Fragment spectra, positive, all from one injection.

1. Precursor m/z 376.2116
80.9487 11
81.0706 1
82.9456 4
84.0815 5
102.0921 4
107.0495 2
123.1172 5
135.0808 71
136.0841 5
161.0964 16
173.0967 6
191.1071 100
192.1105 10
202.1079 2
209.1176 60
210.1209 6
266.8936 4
Composition C21H30NO5+; not identified further. RT 1.4 min.
Annotated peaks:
209.1176 = C12H17O3+
191.1071 = C12H15O2+
173.0967 = C12H13O+
161.0964 = C11H13O+
135.0808 = C9H11O+

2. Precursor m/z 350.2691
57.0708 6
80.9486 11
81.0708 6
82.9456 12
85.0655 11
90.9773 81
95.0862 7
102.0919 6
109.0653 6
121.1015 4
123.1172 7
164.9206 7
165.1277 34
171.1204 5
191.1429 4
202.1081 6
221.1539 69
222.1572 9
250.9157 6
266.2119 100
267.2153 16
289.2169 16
Composition C21H36NO3+; not identified further. RT 1.9 min.
Annotated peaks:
289.2169 = C19H29O2+
266.2119 = C16H28NO2+
221.1539 = C14H21O2+
165.1277 = C11H17O+
121.1015 = C9H13+
109.0653 = C7H9O+
102.0919 = C5H12NO+
95.0862 = C7H11+
85.0655 = C5H9O+
81.0708 = C6H9+
57.0708 = C4H9+

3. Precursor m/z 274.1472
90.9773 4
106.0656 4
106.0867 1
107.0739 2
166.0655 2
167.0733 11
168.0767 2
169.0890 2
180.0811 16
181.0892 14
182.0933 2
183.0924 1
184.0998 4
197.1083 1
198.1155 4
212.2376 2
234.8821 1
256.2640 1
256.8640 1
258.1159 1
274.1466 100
Unassigned. RT 1.9 min.

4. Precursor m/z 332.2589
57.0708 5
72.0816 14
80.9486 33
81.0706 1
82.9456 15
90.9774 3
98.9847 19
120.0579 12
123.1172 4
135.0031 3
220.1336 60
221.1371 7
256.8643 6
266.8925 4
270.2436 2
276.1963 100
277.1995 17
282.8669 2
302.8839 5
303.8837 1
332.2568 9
C21H34NO2+; most likely C21H33NO2 as [M+H]+. No structure assigned. RT 1.9 min.
Chance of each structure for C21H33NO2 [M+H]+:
0.46 CC(C)(C)c1cc(CCC(=O)N2CCCC2)cc(C(C)(C)C)c1O
0.03 CCC1COC(CCc2cc(C(C)(C)C)c(O)c(C(C)(C)C)c2)=N1
0.51 none of these
Annotated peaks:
332.2568 = precursor
276.1963 = C17H26NO2+
220.1336 = C13H18NO2+
120.0579 = C8H8O+•
72.0816 = C4H10N+
57.0708 = C4H9+

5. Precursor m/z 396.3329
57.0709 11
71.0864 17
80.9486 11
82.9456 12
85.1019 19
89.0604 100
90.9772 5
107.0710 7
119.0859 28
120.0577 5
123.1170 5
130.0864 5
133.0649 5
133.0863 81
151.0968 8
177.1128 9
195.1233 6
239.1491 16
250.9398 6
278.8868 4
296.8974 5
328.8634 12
C20H46NO6+; most likely C20H42O6 as [M+NH4]+. No structure assigned. Class: Organooxygen compounds. RT 2.3 min.
Chance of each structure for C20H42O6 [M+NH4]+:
0.52 2-[2-[2-[2-(2-decoxyethoxy)ethoxy]ethoxy]ethoxy]ethanol, CCCCCCCCCCOCCOCCOCCOCCOCCO
0.06 CCCCC(C)CCCCOCCOCCOCCOCCOCCO
0.05 CCCCCCC(C)CCOCCOCCOCCOCCOCCO
0.04 CC(C)CCCCCCCOCCOCCOCCOCCOCCO
0.04 CCCCCC(C)CCCOCCOCCOCCOCCOCCO
0.29 none of these
Annotated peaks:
239.1491 = C10H23O6+
195.1233 = C8H19O5+
177.1128 = C8H17O4+
151.0968 = C6H15O4+
133.0863 = C6H13O3+
133.0649 = C9H9O+
119.0859 = C9H11+
107.0710 = C4H11O3+
89.0604 = C4H9O2+
85.1019 = C6H13+
71.0864 = C5H11+
57.0709 = C4H9+

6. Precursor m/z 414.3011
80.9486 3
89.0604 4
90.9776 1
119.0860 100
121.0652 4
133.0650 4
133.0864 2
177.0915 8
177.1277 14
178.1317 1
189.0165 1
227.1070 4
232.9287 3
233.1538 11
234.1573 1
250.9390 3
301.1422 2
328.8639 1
Ion formula probably C26H40NO3+. RT 2.6 min.
Annotated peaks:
233.1538 = C15H21O2+
177.1277 = C12H17O+
177.0915 = C11H13O2+
133.0650 = C9H9O+
121.0652 = C8H9O+
119.0860 = C9H11+

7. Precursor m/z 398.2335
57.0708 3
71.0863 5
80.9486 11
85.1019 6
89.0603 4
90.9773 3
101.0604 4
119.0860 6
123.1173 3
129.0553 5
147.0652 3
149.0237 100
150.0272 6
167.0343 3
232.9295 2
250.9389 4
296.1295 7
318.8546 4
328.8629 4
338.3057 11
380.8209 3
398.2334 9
Composition C24H32NO4+; not identified further. RT 2.6 min.
Annotated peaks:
398.2334 = precursor
296.1295 = C18H18NO3+
149.0237 = C8H5O3+
129.0553 = C6H9O3+
119.0860 = C9H11+
101.0604 = C5H9O2+
85.1019 = C6H13+
71.0863 = C5H11+

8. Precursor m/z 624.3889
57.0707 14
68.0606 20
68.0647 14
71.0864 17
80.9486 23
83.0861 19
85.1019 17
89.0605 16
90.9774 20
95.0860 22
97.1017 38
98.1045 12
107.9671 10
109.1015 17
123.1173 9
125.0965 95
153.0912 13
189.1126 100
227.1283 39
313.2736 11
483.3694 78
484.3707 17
Composition C30H59NO10P+; not identified further. RT 4.3 min.
Annotated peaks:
483.3694 = C28H51O6+
313.2736 = C19H37O3+
227.1283 = C12H19O4+
189.1126 = C9H17O4+
153.0912 = C9H13O2+
125.0965 = C8H13O+
109.1015 = C8H13+
97.1017 = C7H13+
95.0860 = C7H11+
89.0605 = C4H9O2+
85.1019 = C6H13+
83.0861 = C6H11+
71.0864 = C5H11+
57.0707 = C4H9+

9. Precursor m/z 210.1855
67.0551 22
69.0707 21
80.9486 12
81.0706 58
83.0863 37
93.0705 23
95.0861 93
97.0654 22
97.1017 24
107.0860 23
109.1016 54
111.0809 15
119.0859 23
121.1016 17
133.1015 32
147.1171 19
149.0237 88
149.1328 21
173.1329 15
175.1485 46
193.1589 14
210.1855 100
Composition C13H24NO+; not identified further. RT 5.3 min.
Annotated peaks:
210.1855 = precursor
193.1589 = C13H21O+
175.1485 = C13H19+
149.1328 = C11H17+
147.1171 = C11H15+
133.1015 = C10H13+
121.1016 = C9H13+
111.0809 = C7H11O+
109.1016 = C8H13+
107.0860 = C8H11+
97.1017 = C7H13+
97.0654 = C6H9O+
95.0861 = C7H11+
93.0705 = C7H9+
83.0863 = C6H11+
81.0706 = C6H9+
69.0707 = C5H9+
67.0551 = C5H7+

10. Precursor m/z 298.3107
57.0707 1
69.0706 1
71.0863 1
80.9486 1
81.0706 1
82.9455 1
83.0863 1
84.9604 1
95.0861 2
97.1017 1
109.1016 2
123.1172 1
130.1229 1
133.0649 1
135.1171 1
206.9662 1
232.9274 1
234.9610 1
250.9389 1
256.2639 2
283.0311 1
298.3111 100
Composition C19H40NO+; not identified further. RT 6.0 min.
Annotated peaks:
298.3111 = precursor
256.2639 = C16H34NO+
135.1171 = C10H15+
130.1229 = C7H16NO+
109.1016 = C8H13+
97.1017 = C7H13+
95.0861 = C7H11+
83.0863 = C6H11+
81.0706 = C6H9+
71.0863 = C5H11+
69.0706 = C5H9+
57.0707 = C4H9+

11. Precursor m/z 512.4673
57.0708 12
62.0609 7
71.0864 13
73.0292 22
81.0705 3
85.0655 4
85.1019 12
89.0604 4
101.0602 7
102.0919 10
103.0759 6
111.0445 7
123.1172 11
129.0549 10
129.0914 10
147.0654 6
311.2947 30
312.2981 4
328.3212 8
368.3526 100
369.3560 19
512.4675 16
Composition C31H62NO4+; not identified further. Class: Fatty Acyls. RT 6.2 min.
Annotated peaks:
512.4675 = precursor
368.3526 = C23H46NO2+
328.3212 = C20H42NO2+
311.2947 = C20H39O2+
147.0654 = C6H11O4+
129.0914 = C7H13O2+
129.0549 = C6H9O3+
111.0445 = C6H7O2+
103.0759 = C5H11O2+
102.0919 = C5H12NO+
101.0602 = C5H9O2+
85.1019 = C6H13+
73.0292 = C3H5O2+
71.0864 = C5H11+
62.0609 = C2H8NO+
57.0708 = C4H9+

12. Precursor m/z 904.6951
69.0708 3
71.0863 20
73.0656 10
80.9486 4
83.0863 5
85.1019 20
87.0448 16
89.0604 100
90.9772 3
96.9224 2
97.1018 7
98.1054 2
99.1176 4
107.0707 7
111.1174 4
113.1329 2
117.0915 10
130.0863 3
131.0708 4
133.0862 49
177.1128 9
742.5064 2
C46H98NO15+; most likely C46H94O15 as [M+NH4]+. No structure assigned. RT 6.7 min.
Chance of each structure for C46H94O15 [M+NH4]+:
0.49 CCCCCCCCCCCCCCCCCCOCCOCCOCCOCCOCCOCCOCCOCCOCCOCCOCCOCCOCCOCCO
0.51 none of these
Annotated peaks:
177.1128 = C8H17O4+
133.0862 = C6H13O3+
131.0708 = C6H11O3+
117.0915 = C6H13O2+
107.0707 = C4H11O3+
97.1018 = C7H13+
89.0604 = C4H9O2+
87.0448 = C4H7O2+
85.1019 = C6H13+
83.0863 = C6H11+
73.0656 = C4H9O+
71.0863 = C5H11+

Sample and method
Species: Mus musculus
Acquired on: Q Exactive Plus
Sample: treatment: imidacloprid; material: cells; strain: Neuro-2a
Project: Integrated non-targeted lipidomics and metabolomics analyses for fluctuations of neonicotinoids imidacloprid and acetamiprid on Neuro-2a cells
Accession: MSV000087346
